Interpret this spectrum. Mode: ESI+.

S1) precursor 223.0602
m/z 223.0602 (I=100) [C11H11O5+ precursor];
m/z 83.0500 (I=25) [C5H7O+];
m/z 177.0549 (I=22) [C10H9O3+];
m/z 153.0911 (I=7);
m/z 115.0757 (I=5);
m/z 121.0288 (I=4) [C7H5O2+];
m/z 200.9726 (I=4);
m/z 101.0605 (I=3);
m/z 155.9749 (I=3);
m/z 181.0862 (I=3);
m/z 125.0965 (I=3);
m/z 177.9565 (I=3);
m/z 135.1172 (I=3);
m/z 73.0658 (I=2);
m/z 109.1017 (I=2);
m/z 156.9833 (I=2);
m/z 178.0585 (I=2);
m/z 139.0757 (I=2) [C8H11O2+];
m/z 107.0862 (I=2) [C8H11+];
m/z 135.0809 (I=2) [C9H11O+];
m/z 137.0963 (I=2);
m/z 95.0863 (I=2)
-> The ion is C11H11O5+. (p = 0.98). Observed at 6.7 min.

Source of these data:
Species: Fusarium fujikuroi
Instrument: Q Exactive
Medium: low-nitrogen ICI medium (6 mM NH4NO3)
Treatment: unconditioned medium control
Material: culture extract
Title: Fusarium
